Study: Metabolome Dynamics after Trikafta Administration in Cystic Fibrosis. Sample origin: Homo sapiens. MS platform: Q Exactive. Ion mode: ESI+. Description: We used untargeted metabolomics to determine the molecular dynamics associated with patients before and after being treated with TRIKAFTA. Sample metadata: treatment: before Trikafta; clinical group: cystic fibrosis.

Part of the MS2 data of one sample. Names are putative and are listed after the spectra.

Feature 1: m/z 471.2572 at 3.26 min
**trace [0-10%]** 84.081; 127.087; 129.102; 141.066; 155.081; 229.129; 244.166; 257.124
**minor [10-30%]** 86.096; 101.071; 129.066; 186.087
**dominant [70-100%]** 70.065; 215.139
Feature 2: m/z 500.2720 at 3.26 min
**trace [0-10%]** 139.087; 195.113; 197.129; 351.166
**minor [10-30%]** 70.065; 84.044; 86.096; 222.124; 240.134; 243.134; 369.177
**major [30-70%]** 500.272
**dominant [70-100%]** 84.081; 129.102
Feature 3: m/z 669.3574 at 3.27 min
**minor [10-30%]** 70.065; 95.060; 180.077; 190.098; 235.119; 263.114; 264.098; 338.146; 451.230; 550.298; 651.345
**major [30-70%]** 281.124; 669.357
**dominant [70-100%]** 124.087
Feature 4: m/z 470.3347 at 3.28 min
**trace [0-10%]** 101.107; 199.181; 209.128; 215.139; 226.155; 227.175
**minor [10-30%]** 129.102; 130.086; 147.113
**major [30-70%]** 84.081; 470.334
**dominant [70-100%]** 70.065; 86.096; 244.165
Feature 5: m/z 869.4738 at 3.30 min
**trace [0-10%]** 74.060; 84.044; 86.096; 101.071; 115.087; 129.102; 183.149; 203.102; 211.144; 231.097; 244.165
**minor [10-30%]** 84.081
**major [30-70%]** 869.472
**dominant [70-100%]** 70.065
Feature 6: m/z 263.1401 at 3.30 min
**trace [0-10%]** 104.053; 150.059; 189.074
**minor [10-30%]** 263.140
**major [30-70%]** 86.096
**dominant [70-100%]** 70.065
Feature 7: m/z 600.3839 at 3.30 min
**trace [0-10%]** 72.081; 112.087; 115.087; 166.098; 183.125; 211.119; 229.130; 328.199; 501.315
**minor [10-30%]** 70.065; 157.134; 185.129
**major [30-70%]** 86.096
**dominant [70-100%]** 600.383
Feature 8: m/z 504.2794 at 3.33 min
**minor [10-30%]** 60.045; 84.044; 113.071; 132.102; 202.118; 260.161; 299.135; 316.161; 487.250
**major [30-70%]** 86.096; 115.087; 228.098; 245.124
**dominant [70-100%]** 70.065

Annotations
1 (471.2572): Composition C20H35N6O7+; not identified further. Likely class: Polypeptides.
Assigned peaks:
70.065 C4H8N+
84.081 C5H10N+
86.096 C5H12N+
101.071 C4H9N2O+
127.087 C6H11N2O+
129.066 C5H9N2O2+
141.066 C6H9N2O2+
155.081 C7H11N2O2+
186.087 C7H12N3O3+
215.139 C10H19N2O3+
229.129 C9H17N4O3+
244.166 C11H22N3O3+
257.124 C10H17N4O4+
2 (500.2720): Composition C22H38N5O8+; not identified further. Likely class: Polypeptides.
Assigned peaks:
70.065 C4H8N+
84.044 C4H6NO+
84.081 C5H10N+
86.096 C5H12N+
129.102 C6H13N2O+
139.087 C7H11N2O+
195.113 C10H15N2O2+
197.129 C10H17N2O2+
222.124 C11H16N3O2+
240.134 C11H18N3O3+
243.134 C11H19N2O4+
351.166 C16H23N4O5+
369.177 C16H25N4O6+
500.272 C22H38N5O8+ (precursor)
3 (669.3574): C29H49N8O10+; most likely C29H48N8O10 as [M+H]+. No structure assigned. Likely class: Polypeptides. Confidence 0.96.
Assigned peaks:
70.065 C4H8N+
95.060 C5H7N2+
124.087 C6H10N3+
180.077 C8H10N3O2+
190.098 C10H12N3O+
235.119 C11H15N4O2+
264.098 C12H14N3O4+
550.298 C25H40N7O7+
651.345 C29H47N8O9+ (H2O lost)
669.357 C29H49N8O10+ (precursor)
4 (470.3347): Composition C23H44N5O5+; not identified further. Likely class: Polypeptides.
Assigned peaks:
70.065 C4H8N+
84.081 C5H10N+
86.096 C5H12N+
101.107 C5H13N2+
129.102 C6H13N2O+
130.086 C6H12NO2+
147.113 C6H15N2O2+
199.181 C11H23N2O+
226.155 C11H20N3O2+
244.165 C11H22N3O3+
470.334 C23H44N5O5+ (precursor)
5 (869.4738): Composition C38H65N10O13+; not identified further. Likely class: Polypeptides.
Assigned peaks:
70.065 C4H8N+
74.060 C3H8NO+
84.044 C4H6NO+
84.081 C5H10N+
86.096 C5H12N+
101.071 C4H9N2O+
115.087 C5H11N2O+
129.102 C6H13N2O+
183.149 C10H19N2O+
203.102 C8H15N2O4+
211.144 C11H19N2O2+
231.097 C9H15N2O5+
244.165 C11H22N3O3+
869.472 C38H65N10O13+ (precursor)
6 (263.1401): Composition C14H19N2O3+; not identified further. Possibly formed in the source. Confidence 0.93.
Assigned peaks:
70.065 C4H8N+
86.096 C5H12N+
263.140 C14H19N2O3+ (precursor)
7 (600.3839): C26H50N9O7+; most likely C26H49N9O7 as [M+H]+. No structure assigned. Likely class: Polypeptides. Confidence 0.98.
Assigned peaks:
70.065 C4H8N+
72.081 C4H10N+
86.096 C5H12N+
112.087 C5H10N3+
115.087 C5H11N2O+
157.134 C8H17N2O+
166.098 C8H12N3O+
183.125 C8H15N4O+
185.129 C9H17N2O2+
211.119 C9H15N4O2+
229.130 C9H17N4O3+
501.315 C21H41N8O6+ (C5H9NO lost)
600.383 C26H50N9O7+ (precursor)
8 (504.2794): C20H38N7O8+; most likely C20H37N7O8 as [M+H]+. No structure assigned. Likely class: Carboxylic acids and derivatives. Confidence 0.99.
Assigned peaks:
60.045 C2H6NO+
70.065 C4H8N+
84.044 C4H6NO+
86.096 C5H12N+
113.071 C5H9N2O+
115.087 C5H11N2O+
132.102 C6H14NO2+
202.118 C8H16N3O3+
228.098 C9H14N3O4+
245.124 C9H17N4O4+
299.135 C12H19N4O5+
316.161 C12H22N5O5+
487.250 C20H35N6O8+ (NH3 lost)
